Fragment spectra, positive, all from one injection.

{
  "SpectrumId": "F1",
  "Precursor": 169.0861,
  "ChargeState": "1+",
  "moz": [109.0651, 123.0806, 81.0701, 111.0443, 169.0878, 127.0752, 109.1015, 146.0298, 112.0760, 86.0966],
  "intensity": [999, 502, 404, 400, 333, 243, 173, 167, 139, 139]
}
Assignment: Precursor ion composition C9H13O3+; no structure assigned. Retention time: 4.1 min.
Assigned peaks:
  169.0878: precursor
  127.0752: C7H11O2+ (loss of C2H2O)
  123.0806: C8H11O+ (loss of CH2O2)
  111.0443: C6H7O2+ (loss of C3H6O)
  109.0651: C7H9O+ (loss of C2H4O2)
  81.0701: C6H9+ (loss of C3H4O3)

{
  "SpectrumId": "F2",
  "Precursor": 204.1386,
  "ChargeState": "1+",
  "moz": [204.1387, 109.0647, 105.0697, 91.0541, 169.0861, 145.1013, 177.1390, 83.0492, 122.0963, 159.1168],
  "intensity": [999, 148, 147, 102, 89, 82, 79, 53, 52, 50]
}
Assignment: The ion is C13H18NO+. Retention time: 4.1 min.
Assigned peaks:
  204.1387: precursor
  159.1168: C12H15+ (loss of CH3NO)
  145.1013: C11H13+ (loss of C2H5NO)
  122.0963: C8H12N+ (loss of C5H6O)
  109.0647: C7H9O+ (loss of C6H9N)
  105.0697: C8H9+ (loss of C5H9NO)
  91.0541: C7H7+
  83.0492: C5H7O+

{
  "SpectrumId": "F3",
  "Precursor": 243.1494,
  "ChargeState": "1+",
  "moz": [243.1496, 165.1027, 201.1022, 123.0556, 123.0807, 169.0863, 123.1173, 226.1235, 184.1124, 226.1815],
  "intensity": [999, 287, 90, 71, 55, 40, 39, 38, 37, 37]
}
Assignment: C15H19N2O+; most likely C15H18N2O as [M+H]+. No structure assigned. Retention time: 4.2 min.
Assigned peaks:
  243.1496: precursor
  226.1235: C15H16NO+ (loss of NH3)
  201.1022: C12H13N2O+ (loss of C3H6)
  184.1124: C13H14N+ (loss of C2H5NO)
  165.1027: C9H13N2O+ (loss of C6H6)
  123.1173: C9H15+
  123.0807: C8H11O+
  123.0556: C6H7N2O+

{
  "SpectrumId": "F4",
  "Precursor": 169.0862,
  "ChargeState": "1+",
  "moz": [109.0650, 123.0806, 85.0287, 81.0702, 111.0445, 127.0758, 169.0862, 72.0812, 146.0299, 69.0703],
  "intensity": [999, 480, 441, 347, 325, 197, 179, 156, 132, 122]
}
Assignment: The ion is C9H13O3+. Retention time: 4.1 min.
Assigned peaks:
  169.0862: precursor
  127.0758: C7H11O2+ (loss of C2H2O)
  123.0806: C8H11O+ (loss of CH2O2)
  111.0445: C6H7O2+ (loss of C3H6O)
  109.0650: C7H9O+ (loss of C2H4O2)
  85.0287: C4H5O2+ (loss of C5H8O)
  81.0702: C6H9+ (loss of C3H4O3)
  69.0703: C5H9+

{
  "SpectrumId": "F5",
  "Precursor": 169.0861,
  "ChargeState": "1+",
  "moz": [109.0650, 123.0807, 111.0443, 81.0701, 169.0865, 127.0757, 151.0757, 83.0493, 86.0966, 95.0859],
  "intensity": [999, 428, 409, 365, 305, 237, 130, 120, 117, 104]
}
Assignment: The ion is best explained as C9H13O3+. Retention time: 4.2 min.
Assigned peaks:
  169.0865: precursor
  151.0757: C9H11O2+ (loss of H2O)
  127.0757: C7H11O2+ (loss of C2H2O)
  123.0807: C8H11O+ (loss of CH2O2)
  111.0443: C6H7O2+ (loss of C3H6O)
  109.0650: C7H9O+ (loss of C2H4O2)
  95.0859: C7H11+ (loss of C2H2O3)
  83.0493: C5H7O+ (loss of C4H6O2)
  81.0701: C6H9+ (loss of C3H4O3)

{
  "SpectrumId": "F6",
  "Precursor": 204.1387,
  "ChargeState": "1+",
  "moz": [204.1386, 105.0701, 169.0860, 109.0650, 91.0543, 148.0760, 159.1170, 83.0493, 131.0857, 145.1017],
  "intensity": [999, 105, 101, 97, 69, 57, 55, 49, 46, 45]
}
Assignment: The ion is C13H18NO+. Retention time: 4.1 min.
Assigned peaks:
  204.1386: precursor
  159.1170: C12H15+ (loss of CH3NO)
  148.0760: C9H10NO+ (loss of C4H8)
  145.1017: C11H13+ (loss of C2H5NO)
  131.0857: C10H11+ (loss of C3H7NO)
  109.0650: C7H9O+ (loss of C6H9N)
  105.0701: C8H9+ (loss of C5H9NO)
  91.0543: C7H7+
  83.0493: C5H7O+

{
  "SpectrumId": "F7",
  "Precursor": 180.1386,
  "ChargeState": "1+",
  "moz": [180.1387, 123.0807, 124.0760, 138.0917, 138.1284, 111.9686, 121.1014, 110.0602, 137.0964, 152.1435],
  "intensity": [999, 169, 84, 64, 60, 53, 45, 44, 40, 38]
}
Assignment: The ion is C11H18NO+. Retention time: 4.1 min.
Assigned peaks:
  180.1387: precursor
  152.1435: C10H18N+ (loss of CO)
  138.1284: C9H16N+ (loss of C2H2O)
  138.0917: C8H12NO+ (loss of C3H6)
  137.0964: C9H13O+ (loss of C2H5N)
  124.0760: C7H10NO+ (loss of C4H8)
  123.0807: C8H11O+ (loss of C3H7N)
  121.1014: C9H13+ (loss of C2H5NO)
  110.0602: C6H8NO+ (loss of C5H10)

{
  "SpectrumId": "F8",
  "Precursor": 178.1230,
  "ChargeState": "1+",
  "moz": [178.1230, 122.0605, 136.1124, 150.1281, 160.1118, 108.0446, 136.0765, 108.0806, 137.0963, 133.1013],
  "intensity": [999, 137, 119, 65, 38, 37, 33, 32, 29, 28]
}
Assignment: The ion is C11H16NO+. Retention time: 4.2 min.
Assigned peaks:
  178.1230: precursor
  160.1118: C11H14N+ (loss of H2O)
  150.1281: C10H16N+ (loss of CO)
  137.0963: C9H13O+ (loss of C2H3N)
  136.1124: C9H14N+ (loss of C2H2O)
  136.0765: C8H10NO+ (loss of C3H6)
  133.1013: C10H13+ (loss of CH3NO)
  122.0605: C7H8NO+ (loss of C4H8)
  108.0806: C7H10N+ (loss of C4H6O)
  108.0446: C6H6NO+ (loss of C5H10)

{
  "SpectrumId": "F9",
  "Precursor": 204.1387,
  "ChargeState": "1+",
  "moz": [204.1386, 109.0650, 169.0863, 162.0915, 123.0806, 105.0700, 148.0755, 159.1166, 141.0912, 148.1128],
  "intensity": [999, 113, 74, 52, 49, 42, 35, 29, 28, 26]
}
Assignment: The ion is C13H18NO+. Retention time: 4.2 min.
Assigned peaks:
  204.1386: precursor
  162.0915: C10H12NO+ (loss of C3H6)
  159.1166: C12H15+ (loss of CH3NO)
  148.1128: C10H14N+ (loss of C3H4O)
  148.0755: C9H10NO+ (loss of C4H8)
  123.0806: C8H11O+ (loss of C5H7N)
  109.0650: C7H9O+ (loss of C6H9N)
  105.0700: C8H9+ (loss of C5H9NO)

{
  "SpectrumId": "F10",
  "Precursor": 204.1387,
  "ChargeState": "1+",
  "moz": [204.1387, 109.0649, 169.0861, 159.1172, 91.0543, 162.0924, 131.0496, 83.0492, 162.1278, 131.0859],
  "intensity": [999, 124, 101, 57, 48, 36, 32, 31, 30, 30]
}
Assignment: The ion is C13H18NO+. Retention time: 4.2 min.
Assigned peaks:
  204.1387: precursor
  162.1278: C11H16N+ (loss of C2H2O)
  162.0924: C10H12NO+ (loss of C3H6)
  159.1172: C12H15+ (loss of CH3NO)
  131.0859: C10H11+ (loss of C3H7NO)
  131.0496: C9H7O+ (loss of C4H11N)
  109.0649: C7H9O+ (loss of C6H9N)
  91.0543: C7H7+
  83.0492: C5H7O+

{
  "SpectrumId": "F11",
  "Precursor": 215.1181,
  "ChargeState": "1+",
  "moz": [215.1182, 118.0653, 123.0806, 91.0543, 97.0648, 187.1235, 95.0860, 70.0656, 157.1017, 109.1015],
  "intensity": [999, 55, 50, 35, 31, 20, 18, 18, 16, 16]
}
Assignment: C13H15N2O+; most likely C13H14N2O as [M+H]+. No structure assigned. Retention time: 4.2 min.
Assigned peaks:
  215.1182: precursor
  187.1235: C12H15N2+ (loss of CO)
  157.1017: C12H13+ (loss of CH2N2O)
  123.0806: C8H11O+ (loss of C5H4N2)
  118.0653: C8H8N+ (loss of C5H7NO)
  97.0648: C6H9O+
  95.0860: C7H11+
  91.0543: C7H7+
  70.0656: C4H8N+
Candidates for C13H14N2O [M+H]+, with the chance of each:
  17% 4-benzylidene-2-propan-2-yl-1H-imidazol-5-one, CC(C)C1=NC(=Cc2ccccc2)C(=O)N1
  6% 4-benzylidene-2-propyl-1H-imidazol-5-one, CCCC1=NC(=Cc2ccccc2)C(=O)N1
  77% not listed

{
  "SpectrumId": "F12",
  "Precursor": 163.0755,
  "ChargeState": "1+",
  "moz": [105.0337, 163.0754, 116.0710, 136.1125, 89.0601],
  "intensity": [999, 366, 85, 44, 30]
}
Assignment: The ion is C10H11O2+. Retention time: 4.1 min.
Assigned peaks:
  163.0754: precursor
  105.0337: C7H5O+ (loss of C3H6O)
Candidates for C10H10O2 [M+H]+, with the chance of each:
  48% Benzoylacetone, CC(=O)CC(=O)c1ccccc1
  10% Allyl benzoate, C=CCOC(=O)c1ccccc1
  42% not listed

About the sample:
Source: Homo sapiens
Instrument: Q Exactive
Material: tooth crown (enamel and dentin)
Method: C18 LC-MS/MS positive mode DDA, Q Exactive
Treatment: hydrogen peroxide bleaching
Dataset: phase 3 300 human teeth samples
